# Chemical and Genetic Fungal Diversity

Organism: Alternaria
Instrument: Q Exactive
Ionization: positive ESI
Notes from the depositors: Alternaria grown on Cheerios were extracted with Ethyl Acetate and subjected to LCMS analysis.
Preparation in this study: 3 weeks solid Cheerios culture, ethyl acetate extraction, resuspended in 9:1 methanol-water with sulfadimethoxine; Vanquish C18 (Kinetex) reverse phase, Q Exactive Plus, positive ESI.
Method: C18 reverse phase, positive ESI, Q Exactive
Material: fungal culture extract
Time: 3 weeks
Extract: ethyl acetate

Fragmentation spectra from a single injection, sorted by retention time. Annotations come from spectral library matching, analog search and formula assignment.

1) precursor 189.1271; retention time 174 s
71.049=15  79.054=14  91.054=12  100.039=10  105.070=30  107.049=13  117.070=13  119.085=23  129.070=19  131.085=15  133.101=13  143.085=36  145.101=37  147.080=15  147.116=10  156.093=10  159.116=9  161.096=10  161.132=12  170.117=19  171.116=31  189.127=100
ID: Ion formula C13H17O+; adduct and structure open.

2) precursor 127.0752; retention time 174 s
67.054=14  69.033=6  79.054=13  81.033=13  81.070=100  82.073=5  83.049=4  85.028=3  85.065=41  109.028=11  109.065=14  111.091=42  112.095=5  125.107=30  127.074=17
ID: Ion formula C7H11O2+; adduct and structure open.

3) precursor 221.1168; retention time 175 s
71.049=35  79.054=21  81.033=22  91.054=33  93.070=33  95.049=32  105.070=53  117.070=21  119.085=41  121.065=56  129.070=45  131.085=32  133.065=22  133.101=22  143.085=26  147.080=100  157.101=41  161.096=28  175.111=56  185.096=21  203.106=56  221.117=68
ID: Ion formula C13H17O3+; adduct and structure open.

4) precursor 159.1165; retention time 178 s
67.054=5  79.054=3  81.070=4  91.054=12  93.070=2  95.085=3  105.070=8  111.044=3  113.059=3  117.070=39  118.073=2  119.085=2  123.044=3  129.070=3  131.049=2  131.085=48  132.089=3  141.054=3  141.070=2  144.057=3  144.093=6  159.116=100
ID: Ion formula C12H15+; adduct and structure open.

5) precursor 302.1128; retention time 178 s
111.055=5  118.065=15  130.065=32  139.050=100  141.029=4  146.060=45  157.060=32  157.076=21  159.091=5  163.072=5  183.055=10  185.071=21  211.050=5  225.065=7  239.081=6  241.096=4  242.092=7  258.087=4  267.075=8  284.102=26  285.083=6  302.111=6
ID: Likely formula C15H15N3O4 ([M+H]+, ion C15H16N3O4+).

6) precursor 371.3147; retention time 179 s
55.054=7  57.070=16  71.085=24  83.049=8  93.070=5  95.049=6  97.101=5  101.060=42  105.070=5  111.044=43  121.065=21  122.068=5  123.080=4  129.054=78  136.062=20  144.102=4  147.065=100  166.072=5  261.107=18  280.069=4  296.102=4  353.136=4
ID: Level 3: C22H42O4 | [M+H]+ | Di(2-ethylhexyl) adipate or isomer | CCCCC(CC)COC(=O)CCCCC(=O)OCC(CC)CCCC

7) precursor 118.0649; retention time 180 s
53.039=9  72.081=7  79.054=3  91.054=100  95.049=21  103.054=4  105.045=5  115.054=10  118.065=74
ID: Ion formula C8H8N+; adduct and structure open.

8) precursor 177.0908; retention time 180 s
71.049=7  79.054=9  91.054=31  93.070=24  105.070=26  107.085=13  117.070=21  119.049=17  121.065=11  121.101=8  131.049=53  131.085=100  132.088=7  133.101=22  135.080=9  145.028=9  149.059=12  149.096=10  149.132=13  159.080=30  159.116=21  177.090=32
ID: Ion formula C11H13O2+; adduct and structure open.

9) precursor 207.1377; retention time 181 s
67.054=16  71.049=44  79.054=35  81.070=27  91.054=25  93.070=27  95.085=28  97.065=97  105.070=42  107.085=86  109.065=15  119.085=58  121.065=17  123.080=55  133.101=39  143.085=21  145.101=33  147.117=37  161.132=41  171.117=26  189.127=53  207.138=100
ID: Ion formula C13H19O2+; adduct and structure open.

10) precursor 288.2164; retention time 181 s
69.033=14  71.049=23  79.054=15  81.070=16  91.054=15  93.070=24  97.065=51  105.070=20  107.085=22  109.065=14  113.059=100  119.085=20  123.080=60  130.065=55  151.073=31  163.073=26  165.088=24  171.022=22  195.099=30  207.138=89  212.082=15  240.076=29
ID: Ion formula C15H30NO4+; adduct and structure open.

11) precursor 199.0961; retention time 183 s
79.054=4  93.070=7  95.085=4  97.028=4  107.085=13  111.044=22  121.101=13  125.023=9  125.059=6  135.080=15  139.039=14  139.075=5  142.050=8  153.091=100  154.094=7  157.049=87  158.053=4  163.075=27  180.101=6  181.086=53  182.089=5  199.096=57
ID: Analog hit: Frequentin | CCCC=CC=CC1CC(O)C(O)C(=O)C1C=O | [M+H]+ | delta -54.0470 | -C4H6. Likely C10H14O4, observed as [M+H]+. The scaffold is a hypothesis.

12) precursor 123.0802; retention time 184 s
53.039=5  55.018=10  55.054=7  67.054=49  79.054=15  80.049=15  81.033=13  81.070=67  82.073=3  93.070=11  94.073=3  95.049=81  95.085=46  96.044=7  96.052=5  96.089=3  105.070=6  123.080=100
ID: Ion formula C8H11O+; adduct and structure open.

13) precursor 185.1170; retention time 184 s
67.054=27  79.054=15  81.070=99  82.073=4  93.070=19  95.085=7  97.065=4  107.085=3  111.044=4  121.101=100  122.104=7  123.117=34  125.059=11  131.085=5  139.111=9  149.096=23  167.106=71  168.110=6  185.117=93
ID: Likely formula C10H16O3 ([M+H]+, ion C10H17O3+).

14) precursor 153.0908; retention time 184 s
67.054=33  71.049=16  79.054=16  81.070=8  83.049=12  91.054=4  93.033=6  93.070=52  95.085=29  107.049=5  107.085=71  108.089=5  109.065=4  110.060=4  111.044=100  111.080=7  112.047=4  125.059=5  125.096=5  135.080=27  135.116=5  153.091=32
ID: Ion formula C9H13O2+; adduct and structure open. May be an in-source fragment of 11.

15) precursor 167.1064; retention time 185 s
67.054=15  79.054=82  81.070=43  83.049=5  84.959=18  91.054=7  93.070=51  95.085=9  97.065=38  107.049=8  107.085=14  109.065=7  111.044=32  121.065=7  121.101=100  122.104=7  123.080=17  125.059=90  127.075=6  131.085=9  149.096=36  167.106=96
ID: Ion formula C10H15O2+; adduct and structure open.

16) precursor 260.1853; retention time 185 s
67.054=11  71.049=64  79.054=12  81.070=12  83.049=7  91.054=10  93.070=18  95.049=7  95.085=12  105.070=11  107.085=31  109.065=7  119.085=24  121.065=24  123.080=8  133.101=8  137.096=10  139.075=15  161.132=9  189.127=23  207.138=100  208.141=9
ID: Likely formula C13H22O4 ([M+NH4]+, ion C13H26NO4+).

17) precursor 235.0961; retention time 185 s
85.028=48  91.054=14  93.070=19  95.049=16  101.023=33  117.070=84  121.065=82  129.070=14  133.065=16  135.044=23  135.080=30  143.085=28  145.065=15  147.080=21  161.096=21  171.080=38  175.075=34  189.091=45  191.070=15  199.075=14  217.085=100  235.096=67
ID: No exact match. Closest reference: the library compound, CC1C(=O)OC2C3=C(CO)C(=O)C=CC3(C)CCC12 ([M+H]+ 263.1278), shifted by -28.0313 (-C2H4). Formula C13H14O4, [M+H]+. Treat the relationship as a lead only.

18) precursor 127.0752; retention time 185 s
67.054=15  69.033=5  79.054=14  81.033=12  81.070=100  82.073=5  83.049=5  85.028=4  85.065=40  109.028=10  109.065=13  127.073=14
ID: Ion formula C7H11O2+; adduct and structure open.

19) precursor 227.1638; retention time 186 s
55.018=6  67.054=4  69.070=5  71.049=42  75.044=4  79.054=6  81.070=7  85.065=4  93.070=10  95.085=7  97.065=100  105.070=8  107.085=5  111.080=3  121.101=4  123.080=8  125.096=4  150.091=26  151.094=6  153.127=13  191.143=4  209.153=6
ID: Ion formula C13H23O3+; adduct and structure open.

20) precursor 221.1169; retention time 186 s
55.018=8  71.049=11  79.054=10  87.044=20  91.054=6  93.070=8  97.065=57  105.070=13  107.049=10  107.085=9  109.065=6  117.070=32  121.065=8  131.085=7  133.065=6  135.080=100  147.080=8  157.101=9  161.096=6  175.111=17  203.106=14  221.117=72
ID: Ion formula C13H17O3+; adduct and structure open.
